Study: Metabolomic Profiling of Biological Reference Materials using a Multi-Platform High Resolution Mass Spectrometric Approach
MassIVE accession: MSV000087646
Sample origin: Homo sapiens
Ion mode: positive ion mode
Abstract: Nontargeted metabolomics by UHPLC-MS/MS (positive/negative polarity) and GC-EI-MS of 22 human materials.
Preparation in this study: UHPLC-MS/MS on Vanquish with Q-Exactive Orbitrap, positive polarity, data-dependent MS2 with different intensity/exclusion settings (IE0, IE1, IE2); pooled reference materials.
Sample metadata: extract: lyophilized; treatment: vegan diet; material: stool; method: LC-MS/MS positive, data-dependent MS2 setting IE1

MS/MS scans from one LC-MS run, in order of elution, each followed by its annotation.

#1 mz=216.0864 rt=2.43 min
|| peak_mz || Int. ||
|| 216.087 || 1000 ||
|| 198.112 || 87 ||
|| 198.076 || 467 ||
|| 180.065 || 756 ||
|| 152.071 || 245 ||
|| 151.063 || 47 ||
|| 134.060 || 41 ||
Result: C9H14NO5+; most likely C9H13NO5 as [M+H]+. No structure assigned.
Peak formulas, by exact mass: 134.060 C8H8NO+ loss of CH6O4; 152.071 C8H10NO2+ loss of CH2O2 + H2O; 180.065 C9H10NO3+ loss of 2 H2O; 198.076 C9H12NO4+ loss of H2O; 216.087 precursor
Structure candidates for C9H13NO5 [M+H]+, most likely first: 2,4,5,6-tetrakis(hydroxymethyl)pyridin-3-ol, OCc1nc(CO)c(CO)c(CO)c1O, p=13%; OCc1cnc(CO)c(O)c1C(O)CO (in silico), p=9%; Cc1ncc(CO)c(C(O)C(O)O)c1O (in silico), p=5%; other, p=73%

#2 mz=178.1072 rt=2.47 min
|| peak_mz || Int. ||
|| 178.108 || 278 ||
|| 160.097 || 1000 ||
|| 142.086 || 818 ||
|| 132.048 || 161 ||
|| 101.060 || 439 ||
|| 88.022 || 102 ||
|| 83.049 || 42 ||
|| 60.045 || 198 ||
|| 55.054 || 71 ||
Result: C7H16NO4+; most likely C7H15NO4 as [M+H]+. No structure assigned.
Peak formulas, by exact mass: 55.054 C4H7+; 60.045 C2H6NO+; 83.049 C5H7O+ loss of C2H9NO3; 101.060 C5H9O2+ loss of C2H7NO2; 142.086 C7H12NO2+ loss of 2 H2O; 160.097 C7H14NO3+ loss of H2O; 178.108 precursor

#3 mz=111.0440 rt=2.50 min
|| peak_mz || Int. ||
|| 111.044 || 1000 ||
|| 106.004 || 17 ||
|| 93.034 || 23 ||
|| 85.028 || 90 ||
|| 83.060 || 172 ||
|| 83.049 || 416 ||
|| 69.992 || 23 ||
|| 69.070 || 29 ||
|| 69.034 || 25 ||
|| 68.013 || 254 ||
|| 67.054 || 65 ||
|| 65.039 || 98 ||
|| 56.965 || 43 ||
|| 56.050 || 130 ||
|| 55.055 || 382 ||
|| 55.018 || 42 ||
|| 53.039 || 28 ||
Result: The ion is C6H7O2+.
Peak formulas, by exact mass: 53.039 C4H5+ loss of C2H2O2; 55.018 C3H3O+ loss of C3H4O; 55.055 C4H7+ loss of C2O2; 65.039 C5H5+ loss of CH2O2; 67.054 C5H7+ loss of CO2; 69.034 C4H5O+ loss of C2H2O; 83.049 C5H7O+ loss of CO; 85.028 C4H5O2+ loss of C2H2; 93.034 C6H5O+ loss of H2O; 111.044 precursor
Structure candidates for C6H6O2 [M+H]+, most likely first: Resorcinol, Oc1cccc(O)c1, p=21%; Hydroquinone, Oc1ccc(O)cc1, p=5%; other, p=74%

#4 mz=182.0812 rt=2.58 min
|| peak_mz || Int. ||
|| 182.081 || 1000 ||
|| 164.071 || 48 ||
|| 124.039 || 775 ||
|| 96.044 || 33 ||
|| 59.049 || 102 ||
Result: C9H12NO3+; most likely C9H11NO3 as [M+H]+. No structure assigned. Likely class: Pyridines and derivatives.
Peak formulas, by exact mass: 59.049 C3H7O+; 96.044 C5H6NO+ loss of C4H6O2; 124.039 C6H6NO2+ loss of C3H6O; 164.071 C9H10NO2+ loss of H2O; 182.081 precursor
Structure candidates for C9H11NO3 [M+H]+, most likely first: 2-methoxyethyl pyridine-2-carboxylate, COCCOC(=O)c1ccccn1, p=19%; 3-hydroxypropyl pyridine-2-carboxylate, O=C(OCCCO)c1ccccn1, p=6%; other, p=75%

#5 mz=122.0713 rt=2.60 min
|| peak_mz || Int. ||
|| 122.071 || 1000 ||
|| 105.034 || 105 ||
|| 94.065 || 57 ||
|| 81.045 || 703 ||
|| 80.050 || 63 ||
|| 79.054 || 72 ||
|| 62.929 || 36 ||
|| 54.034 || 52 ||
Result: The ion is C6H8N3+.
Peak formulas, by exact mass: 54.034 C3H4N+ loss of C3H4N2; 80.050 C5H6N+ loss of CH2N2; 81.045 C4H5N2+ loss of C2H3N; 122.071 precursor

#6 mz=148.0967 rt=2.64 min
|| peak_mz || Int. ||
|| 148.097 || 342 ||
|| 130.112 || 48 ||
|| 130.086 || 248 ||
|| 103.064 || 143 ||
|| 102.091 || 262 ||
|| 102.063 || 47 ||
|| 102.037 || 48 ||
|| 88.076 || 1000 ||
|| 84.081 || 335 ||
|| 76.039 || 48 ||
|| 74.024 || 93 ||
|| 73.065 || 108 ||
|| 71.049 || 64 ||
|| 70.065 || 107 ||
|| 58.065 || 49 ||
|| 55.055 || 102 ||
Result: The ion is C6H14NO3+. Likely class: Carboxylic acids and derivatives.
Peak formulas, by exact mass: 55.055 C4H7+ loss of C2H7NO3; 58.065 C3H8N+ loss of C3H6O3; 70.065 C4H8N+ loss of C2H6O3; 71.049 C4H7O+ loss of C2H7NO2; 73.065 C4H9O+ loss of C2H5NO2; 74.024 C2H4NO2+ loss of C4H10O; 76.039 C2H6NO2+ loss of C4H8O; 84.081 C5H10N+ loss of CH2O2 + H2O; 88.076 C4H10NO+ loss of C2H4O2; 102.091 C5H12NO+ loss of CH2O2; 130.086 C6H12NO2+ loss of H2O; 148.097 precursor

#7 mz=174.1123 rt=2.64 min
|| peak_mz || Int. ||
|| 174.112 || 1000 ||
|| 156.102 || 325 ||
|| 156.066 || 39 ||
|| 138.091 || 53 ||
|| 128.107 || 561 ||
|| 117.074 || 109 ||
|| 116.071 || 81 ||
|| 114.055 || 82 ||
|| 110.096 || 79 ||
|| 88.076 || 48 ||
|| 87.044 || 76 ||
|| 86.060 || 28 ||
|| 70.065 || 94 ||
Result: The ion is C8H16NO3+. Likely class: Carboxylic acids and derivatives.
Peak formulas, by exact mass: 70.065 C4H8N+; 86.060 C4H8NO+ loss of C4H8O2; 87.044 C4H7O2+ loss of C4H9NO; 88.076 C4H10NO+ loss of C4H6O2; 110.096 C7H12N+ loss of CH2O2 + H2O; 114.055 C5H8NO2+ loss of C3H8O; 116.071 C5H10NO2+ loss of C3H6O; 128.107 C7H14NO+ loss of CH2O2; 138.091 C8H12NO+ loss of 2 H2O; 156.102 C8H14NO2+ loss of H2O; 174.112 precursor

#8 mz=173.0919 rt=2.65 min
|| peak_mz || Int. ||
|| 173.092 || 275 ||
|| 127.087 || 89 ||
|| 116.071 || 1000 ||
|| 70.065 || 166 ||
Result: [M+H]+ of C7H12N2O3: Glycyl-L-proline, NCC(=O)N1CCCC1C(=O)O, or an isomer much like it. Likely class: Carboxylic acids and derivatives.
Peak formulas, by exact mass: 70.065 C4H8N+; 116.071 C5H10NO2+ loss of C2H3NO; 127.087 C6H11N2O+ loss of CH2O2; 173.092 precursor
Structure candidates for C7H12N2O3 [M+H]+, most likely first: Glycyl-L-proline, NCC(=O)N1CCCC1C(=O)O, p=90%; other, p=10%

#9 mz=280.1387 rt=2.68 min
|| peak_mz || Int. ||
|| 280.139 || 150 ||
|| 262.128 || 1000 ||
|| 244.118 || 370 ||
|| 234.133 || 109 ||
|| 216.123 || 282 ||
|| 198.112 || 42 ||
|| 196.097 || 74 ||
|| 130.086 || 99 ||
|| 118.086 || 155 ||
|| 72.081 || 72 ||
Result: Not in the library, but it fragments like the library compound (CC(C)CC(NC(C=O)C(O)C(O)C(O)CO)C(=O)O) offset by -14.0157 = -CH2. Likely C11H21NO7, observed as [M+H]+. Reads as one CH2 fewer (demethylated form or lower homolog). The scaffold is a hypothesis.
Peak formulas, by exact mass: 72.081 C4H10N+; 118.086 C5H12NO2+; 196.097 C10H14NO3+ loss of CH8O4; 198.112 C10H16NO3+ loss of CH6O4; 216.123 C10H18NO4+ loss of CH2O2 + H2O; 234.133 C10H20NO5+ loss of CH2O2; 244.118 C11H18NO5+ loss of 2 H2O; 262.128 C11H20NO6+ loss of H2O; 280.139 precursor

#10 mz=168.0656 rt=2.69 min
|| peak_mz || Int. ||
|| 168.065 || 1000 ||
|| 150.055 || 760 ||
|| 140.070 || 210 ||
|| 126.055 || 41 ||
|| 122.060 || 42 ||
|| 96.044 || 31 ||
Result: C8H10NO3+; most likely C8H9NO3 as [M+H]+. No structure assigned.
Peak formulas, by exact mass: 96.044 C5H6NO+ loss of C3H4O2; 122.060 C7H8NO+ loss of CH2O2; 126.055 C6H8NO2+ loss of C2H2O; 140.070 C7H10NO2+ loss of CO; 150.055 C8H8NO2+ loss of H2O; 168.065 precursor
Structure candidates for C8H9NO3 [M+H]+, most likely first: Pyridoxal, Cc1ncc(CO)c(C=O)c1O, p=16%; 3-(5-hydroxy-2-pyridinyl)propanoic acid, O=C(O)CCc1ccc(O)cn1, p=6%; 3-(3-hydroxy-2-pyridinyl)propanoic acid, O=C(O)CCc1ncccc1O, p=6%; other, p=72%

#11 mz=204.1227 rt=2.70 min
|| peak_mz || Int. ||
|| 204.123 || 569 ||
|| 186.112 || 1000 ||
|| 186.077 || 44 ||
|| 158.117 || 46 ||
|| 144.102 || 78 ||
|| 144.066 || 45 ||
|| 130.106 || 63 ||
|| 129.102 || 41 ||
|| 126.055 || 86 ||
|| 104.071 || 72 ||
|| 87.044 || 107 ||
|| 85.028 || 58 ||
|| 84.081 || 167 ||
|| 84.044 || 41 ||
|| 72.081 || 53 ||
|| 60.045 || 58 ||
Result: The ion is C9H18NO4+.
Peak formulas, by exact mass: 60.045 C2H6NO+; 72.081 C4H10N+; 84.044 C4H6NO+; 84.081 C5H10N+; 85.028 C4H5O2+; 87.044 C4H7O2+; 104.071 C4H10NO2+; 126.055 C6H8NO2+ loss of C3H10O2; 144.066 C6H10NO3+ loss of C3H8O; 144.102 C7H14NO2+ loss of C2H4O2; 158.117 C8H16NO2+ loss of CH2O2; 186.112 C9H16NO3+ loss of H2O; 204.123 precursor

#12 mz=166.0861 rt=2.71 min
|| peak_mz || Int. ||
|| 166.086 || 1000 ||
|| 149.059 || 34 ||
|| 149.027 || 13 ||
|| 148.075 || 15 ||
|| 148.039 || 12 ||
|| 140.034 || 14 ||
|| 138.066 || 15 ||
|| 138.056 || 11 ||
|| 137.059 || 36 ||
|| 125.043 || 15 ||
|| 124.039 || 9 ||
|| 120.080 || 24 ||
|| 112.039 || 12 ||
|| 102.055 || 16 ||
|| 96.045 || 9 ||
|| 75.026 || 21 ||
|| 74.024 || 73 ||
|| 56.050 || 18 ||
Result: The ion is C9H12NO2+.
Peak formulas, by exact mass: 56.050 C3H6N+; 74.024 C2H4NO2+ loss of C7H8; 96.045 C5H6NO+ loss of C4H6O; 102.055 C4H8NO2+ loss of C5H4; 112.039 C5H6NO2+ loss of C4H6; 120.080 C8H10N+ loss of CH2O2; 124.039 C6H6NO2+ loss of C3H6; 137.059 C8H9O2+ loss of CH3N; 148.075 C9H10NO+ loss of H2O; 149.059 C9H9O2+ loss of NH3; 166.086 precursor

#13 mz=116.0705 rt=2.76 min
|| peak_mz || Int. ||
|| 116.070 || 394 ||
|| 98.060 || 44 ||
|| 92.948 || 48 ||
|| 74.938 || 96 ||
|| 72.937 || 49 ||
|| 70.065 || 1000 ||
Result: The ion is C5H10NO2+. Likely class: Carboxylic acids and derivatives.
Peak formulas, by exact mass: 70.065 C4H8N+ loss of CH2O2; 98.060 C5H8NO+ loss of H2O; 116.070 precursor
Structure candidates for C5H9NO2 [M+H]+, most likely first: Proline, O=C(O)C1CCCN1, p=41%; other, p=59%

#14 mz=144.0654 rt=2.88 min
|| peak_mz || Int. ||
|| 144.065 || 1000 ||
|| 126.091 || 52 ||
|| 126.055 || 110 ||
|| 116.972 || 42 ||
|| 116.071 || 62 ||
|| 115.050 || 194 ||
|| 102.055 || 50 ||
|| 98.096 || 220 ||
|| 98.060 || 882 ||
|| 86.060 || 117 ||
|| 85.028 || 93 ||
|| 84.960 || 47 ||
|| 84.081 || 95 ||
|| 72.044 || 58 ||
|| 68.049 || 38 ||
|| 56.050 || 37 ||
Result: The ion is C6H10NO3+. May be an in-source fragment.
Peak formulas, by exact mass: 56.050 C3H6N+ loss of C3H4O3; 68.049 C4H6N+ loss of C2H4O3; 72.044 C3H6NO+ loss of C3H4O2; 85.028 C4H5O2+ loss of C2H5NO; 86.060 C4H8NO+ loss of C2H2O2; 98.060 C5H8NO+ loss of CH2O2; 102.055 C4H8NO2+ loss of C2H2O; 116.071 C5H10NO2+ loss of CO; 126.055 C6H8NO2+ loss of H2O; 144.065 precursor

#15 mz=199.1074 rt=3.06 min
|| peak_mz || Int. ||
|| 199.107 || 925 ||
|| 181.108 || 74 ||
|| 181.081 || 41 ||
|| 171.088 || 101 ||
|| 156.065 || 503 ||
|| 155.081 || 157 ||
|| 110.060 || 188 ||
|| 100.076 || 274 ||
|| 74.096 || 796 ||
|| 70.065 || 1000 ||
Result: The ion is C9H15N2O3+.
Peak formulas, by exact mass: 70.065 C4H8N+; 74.096 C4H12N+; 100.076 C5H10NO+ loss of C4H5NO2; 110.060 C6H8NO+ loss of C3H7NO2; 155.081 C7H11N2O2+ loss of C2H4O; 156.065 C7H10NO3+ loss of C2H5N; 199.107 precursor

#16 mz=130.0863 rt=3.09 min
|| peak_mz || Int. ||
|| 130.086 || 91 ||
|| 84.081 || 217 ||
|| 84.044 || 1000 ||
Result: The ion is C6H12NO2+.
Peak formulas, by exact mass: 84.044 C4H6NO+ loss of C2H6O; 84.081 C5H10N+ loss of CH2O2; 130.086 precursor

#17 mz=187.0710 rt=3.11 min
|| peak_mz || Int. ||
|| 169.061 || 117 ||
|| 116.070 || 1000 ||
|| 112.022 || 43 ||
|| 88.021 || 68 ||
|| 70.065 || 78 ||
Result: C7H11N2O4+; most likely C7H10N2O4 as [M+H]+. No structure assigned.
Peak formulas, by exact mass: 70.065 C4H8N+; 116.070 C5H10NO2+ loss of C2HNO2; 169.061 C7H9N2O3+ loss of H2O
Structure candidates for C7H10N2O4 [M+H]+, most likely first: 3-(4-methyl-2,5-dioxoimidazolidin-4-yl)propanoic acid, CC1(CCC(=O)O)NC(=O)NC1=O, p=20%; O=C1NC2CC(O)C(O)CN2C1=O, p=4%; other, p=76%

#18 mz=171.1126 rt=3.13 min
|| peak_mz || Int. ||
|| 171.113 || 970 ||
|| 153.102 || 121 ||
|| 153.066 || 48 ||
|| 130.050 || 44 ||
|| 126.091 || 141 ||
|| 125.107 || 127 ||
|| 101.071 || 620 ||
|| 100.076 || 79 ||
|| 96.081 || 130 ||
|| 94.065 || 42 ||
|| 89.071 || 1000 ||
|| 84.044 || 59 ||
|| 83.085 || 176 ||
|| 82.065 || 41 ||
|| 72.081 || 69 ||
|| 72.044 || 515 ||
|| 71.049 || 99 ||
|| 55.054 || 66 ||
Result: The ion is C8H15N2O2+.
Peak formulas, by exact mass: 55.054 C4H7+; 71.049 C4H7O+; 72.044 C3H6NO+ loss of C5H9NO; 72.081 C4H10N+ loss of C4H5NO2; 82.065 C5H8N+ loss of C3H7NO2; 83.085 C6H11+ loss of C2H4N2O2; 84.044 C4H6NO+ loss of C4H9NO; 89.071 C3H9N2O+ loss of C5H6O; 94.065 C6H8N+ loss of C2H7NO2; 96.081 C6H10N+ loss of C2H5NO2; 100.076 C5H10NO+ loss of C3H5NO; 101.071 C4H9N2O+ loss of C4H6O; 125.107 C7H13N2+ loss of CH2O2; 126.091 C7H12NO+ loss of CH3NO; 153.102 C8H13N2O+ loss of H2O; 171.113 precursor

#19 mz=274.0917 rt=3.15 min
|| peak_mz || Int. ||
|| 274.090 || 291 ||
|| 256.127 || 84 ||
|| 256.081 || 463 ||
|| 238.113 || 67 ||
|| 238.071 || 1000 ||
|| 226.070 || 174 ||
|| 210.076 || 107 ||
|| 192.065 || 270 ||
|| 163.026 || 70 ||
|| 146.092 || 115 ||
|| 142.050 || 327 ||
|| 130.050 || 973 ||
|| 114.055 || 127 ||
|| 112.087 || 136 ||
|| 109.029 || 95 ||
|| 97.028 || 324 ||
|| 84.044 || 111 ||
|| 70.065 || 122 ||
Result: The ion is C11H16NO7+. Likely class: Carboxylic acids and derivatives.
Peak formulas, by exact mass: 70.065 C4H8N+; 84.044 C4H6NO+; 97.028 C5H5O2+; 109.029 C6H5O2+; 114.055 C5H8NO2+; 130.050 C5H8NO3+; 142.050 C6H8NO3+; 192.065 C10H10NO3+ loss of CH6O4; 210.076 C10H12NO4+ loss of CH2O2 + H2O; 226.070 C10H12NO5+ loss of CH4O2; 238.071 C11H12NO5+ loss of 2 H2O; 256.081 C11H14NO6+ loss of H2O; 274.090 precursor
Structure candidates for C11H17NO8 [M+H-H2O]+, most likely first: N-Fructosyl pyroglutamate, O=C(O)C1CCC(=O)N1CC1(O)OC(CO)C(O)C1O, p=12%; O=C(O)C1CCC(=O)N1CC1(O)OCC(O)C(O)C1O, p=7%; O=C(CN1C(=O)CCC1C(=O)O)C(O)C(O)C(O)CO, p=4%; other, p=77%

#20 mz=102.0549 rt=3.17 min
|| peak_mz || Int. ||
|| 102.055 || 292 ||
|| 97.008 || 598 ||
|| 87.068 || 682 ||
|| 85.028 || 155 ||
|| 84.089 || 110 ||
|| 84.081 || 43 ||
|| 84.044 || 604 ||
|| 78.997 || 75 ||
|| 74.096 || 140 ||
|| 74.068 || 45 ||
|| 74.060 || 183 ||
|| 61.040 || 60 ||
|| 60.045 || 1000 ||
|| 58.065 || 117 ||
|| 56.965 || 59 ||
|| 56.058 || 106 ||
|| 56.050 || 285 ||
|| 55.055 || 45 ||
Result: The ion is C4H8NO2+.
Peak formulas, by exact mass: 56.050 C3H6N+ loss of CH2O2; 58.065 C3H8N+ loss of CO2; 60.045 C2H6NO+ loss of C2H2O; 74.060 C3H8NO+ loss of CO; 84.044 C4H6NO+ loss of H2O; 85.028 C4H5O2+ loss of NH3; 102.055 precursor

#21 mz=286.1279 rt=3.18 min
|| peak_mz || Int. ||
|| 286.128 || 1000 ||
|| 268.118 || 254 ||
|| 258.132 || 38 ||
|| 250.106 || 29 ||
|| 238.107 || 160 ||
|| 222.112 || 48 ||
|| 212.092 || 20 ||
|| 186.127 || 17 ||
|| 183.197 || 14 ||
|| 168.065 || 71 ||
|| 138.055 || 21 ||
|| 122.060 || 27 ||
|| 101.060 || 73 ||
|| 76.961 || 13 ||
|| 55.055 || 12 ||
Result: Best formula C13H19NO6 as [M+H]+; not identified further.
Peak formulas, by exact mass: 55.055 C4H7+; 101.060 C5H9O2+; 122.060 C7H8NO+; 138.055 C7H8NO2+; 168.065 C8H10NO3+; 212.092 C10H14NO4+ loss of C3H6O2; 222.112 C12H16NO3+ loss of CH2O2 + H2O; 238.107 C12H16NO4+ loss of CH4O2; 268.118 C13H18NO5+ loss of H2O; 286.128 precursor

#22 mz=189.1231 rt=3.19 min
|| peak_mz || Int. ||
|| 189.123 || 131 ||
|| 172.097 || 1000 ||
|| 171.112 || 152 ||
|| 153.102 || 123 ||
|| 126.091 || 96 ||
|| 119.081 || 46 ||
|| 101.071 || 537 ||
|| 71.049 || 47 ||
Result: C8H17N2O3+; most likely C8H16N2O3 as [M+H]+. No structure assigned. Likely class: Carboxylic acids and derivatives.
Peak formulas, by exact mass: 71.049 C4H7O+; 101.071 C4H9N2O+ loss of C4H8O2; 119.081 C4H11N2O2+ loss of C4H6O; 126.091 C7H12NO+ loss of CH5NO2; 153.102 C8H13N2O+ loss of 2 H2O; 171.112 C8H15N2O2+ loss of H2O; 172.097 C8H14NO3+ loss of NH3; 189.123 precursor
Structure candidates for C8H16N2O3 [M+H]+, most likely first: 4-amino-2-(butanoylamino)butanoic acid, CCCC(=O)NC(CCN)C(=O)O (in silico), p=17%; other, p=83%

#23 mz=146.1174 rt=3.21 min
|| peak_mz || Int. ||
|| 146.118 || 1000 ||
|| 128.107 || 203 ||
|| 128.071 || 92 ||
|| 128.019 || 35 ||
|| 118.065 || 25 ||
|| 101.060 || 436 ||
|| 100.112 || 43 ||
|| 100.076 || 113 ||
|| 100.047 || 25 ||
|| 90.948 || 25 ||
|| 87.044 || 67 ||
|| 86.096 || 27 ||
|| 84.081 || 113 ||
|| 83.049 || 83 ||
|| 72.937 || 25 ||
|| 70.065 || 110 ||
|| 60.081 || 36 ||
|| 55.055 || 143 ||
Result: The ion is C7H16NO2+.
Peak formulas, by exact mass: 55.055 C4H7+ loss of C3H9NO2; 60.081 C3H10N+ loss of C4H6O2; 70.065 C4H8N+ loss of C3H8O2; 83.049 C5H7O+ loss of C2H9NO; 84.081 C5H10N+ loss of C2H6O2; 86.096 C5H12N+ loss of C2H4O2; 87.044 C4H7O2+ loss of C3H9N; 100.076 C5H10NO+ loss of C2H6O; 100.112 C6H14N+ loss of CH2O2; 101.060 C5H9O2+ loss of C2H7N; 128.107 C7H14NO+ loss of H2O; 146.118 precursor

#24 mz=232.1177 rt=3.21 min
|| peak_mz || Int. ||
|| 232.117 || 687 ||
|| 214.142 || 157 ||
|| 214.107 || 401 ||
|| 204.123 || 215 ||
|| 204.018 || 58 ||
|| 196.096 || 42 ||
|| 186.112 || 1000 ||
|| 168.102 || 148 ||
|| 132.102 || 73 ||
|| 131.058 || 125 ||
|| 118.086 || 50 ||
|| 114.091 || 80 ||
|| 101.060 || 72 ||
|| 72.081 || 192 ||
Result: The ion is C10H18NO5+. Likely class: Carboxylic acids and derivatives.
Peak formulas, by exact mass: 72.081 C4H10N+; 101.060 C5H9O2+; 114.091 C6H12NO+; 118.086 C5H12NO2+; 132.102 C6H14NO2+; 168.102 C9H14NO2+ loss of CH2O2 + H2O; 186.112 C9H16NO3+ loss of CH2O2; 196.096 C10H14NO3+ loss of 2 H2O; 204.123 C9H18NO4+ loss of CO; 214.107 C10H16NO4+ loss of H2O; 232.117 precursor

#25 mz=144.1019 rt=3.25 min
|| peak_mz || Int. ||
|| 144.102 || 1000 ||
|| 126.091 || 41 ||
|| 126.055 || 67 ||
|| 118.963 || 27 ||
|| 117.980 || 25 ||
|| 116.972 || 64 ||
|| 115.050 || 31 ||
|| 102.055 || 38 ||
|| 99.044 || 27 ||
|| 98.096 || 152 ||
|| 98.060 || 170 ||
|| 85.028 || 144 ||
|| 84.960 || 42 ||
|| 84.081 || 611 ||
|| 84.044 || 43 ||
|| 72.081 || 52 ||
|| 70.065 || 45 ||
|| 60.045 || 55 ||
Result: The ion is C7H14NO2+.
Peak formulas, by exact mass: 60.045 C2H6NO+ loss of C5H8O; 70.065 C4H8N+ loss of C3H6O2; 72.081 C4H10N+ loss of C3H4O2; 84.044 C4H6NO+ loss of C3H8O; 84.081 C5H10N+ loss of C2H4O2; 85.028 C4H5O2+ loss of C3H9N; 98.060 C5H8NO+ loss of C2H6O; 98.096 C6H12N+ loss of CH2O2; 99.044 C5H7O2+ loss of C2H7N; 102.055 C4H8NO2+ loss of C3H6; 126.091 C7H12NO+ loss of H2O; 144.102 precursor

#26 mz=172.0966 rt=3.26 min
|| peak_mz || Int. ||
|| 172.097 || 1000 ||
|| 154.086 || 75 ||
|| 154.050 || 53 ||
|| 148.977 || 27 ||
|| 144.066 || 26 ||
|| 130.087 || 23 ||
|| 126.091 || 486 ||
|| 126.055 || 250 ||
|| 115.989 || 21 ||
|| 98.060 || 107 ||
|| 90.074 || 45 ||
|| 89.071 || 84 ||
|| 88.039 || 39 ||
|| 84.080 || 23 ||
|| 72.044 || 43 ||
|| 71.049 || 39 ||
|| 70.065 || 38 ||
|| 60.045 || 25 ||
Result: The ion is C8H14NO3+.
Peak formulas, by exact mass: 60.045 C2H6NO+; 70.065 C4H8N+; 71.049 C4H7O+; 72.044 C3H6NO+; 84.080 C5H10N+ loss of C3H4O3; 88.039 C3H6NO2+ loss of C5H8O; 98.060 C5H8NO+ loss of C3H6O2; 126.055 C6H8NO2+ loss of C2H6O; 126.091 C7H12NO+ loss of CH2O2; 130.087 C6H12NO2+ loss of C2H2O; 144.066 C6H10NO3+ loss of C2H4; 154.086 C8H12NO2+ loss of H2O; 172.097 precursor

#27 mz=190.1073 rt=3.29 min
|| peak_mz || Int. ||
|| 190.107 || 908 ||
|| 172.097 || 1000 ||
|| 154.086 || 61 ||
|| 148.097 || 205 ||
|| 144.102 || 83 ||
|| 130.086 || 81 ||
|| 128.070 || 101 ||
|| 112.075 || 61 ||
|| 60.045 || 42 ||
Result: The ion is C8H16NO4+.
Peak formulas, by exact mass: 60.045 C2H6NO+; 112.075 C6H10NO+ loss of C2H6O3; 128.070 C6H10NO2+ loss of C2H6O2; 130.086 C6H12NO2+ loss of C2H4O2; 144.102 C7H14NO2+ loss of CH2O2; 148.097 C6H14NO3+ loss of C2H2O; 154.086 C8H12NO2+ loss of 2 H2O; 172.097 C8H14NO3+ loss of H2O; 190.107 precursor

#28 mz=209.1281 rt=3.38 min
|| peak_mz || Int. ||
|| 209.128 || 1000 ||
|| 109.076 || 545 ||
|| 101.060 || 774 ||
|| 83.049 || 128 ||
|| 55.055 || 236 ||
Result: Tentative composition C11H17N2O2+.
Peak formulas, by exact mass: 55.055 C4H7+; 83.049 C5H7O+; 101.060 C5H9O2+; 109.076 C6H9N2+; 209.128 precursor

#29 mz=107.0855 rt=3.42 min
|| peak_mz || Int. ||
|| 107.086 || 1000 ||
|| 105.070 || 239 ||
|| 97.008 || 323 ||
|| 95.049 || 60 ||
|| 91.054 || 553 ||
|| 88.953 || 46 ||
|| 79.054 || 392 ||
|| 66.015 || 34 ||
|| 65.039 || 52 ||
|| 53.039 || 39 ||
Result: The ion is C8H11+.
Peak formulas, by exact mass: 53.039 C4H5+ loss of C4H6; 65.039 C5H5+ loss of C3H6; 79.054 C6H7+ loss of C2H4; 91.054 C7H7+ loss of CH4; 107.086 precursor
Structure candidates for C8H12O [M+H-H2O]+, most likely first: 2,5-dimethylcyclohexa-2,4-dien-1-ol, CC1=CC=C(C)C(O)C1, p=7%; 1,5-dimethylcyclohexa-2,4-dien-1-ol, CC1=CC=CC(C)(O)C1, p=6%; 1,4-dimethylcyclohexa-2,4-dien-1-ol, CC1=CCC(C)(O)C=C1, p=5%; other, p=82%
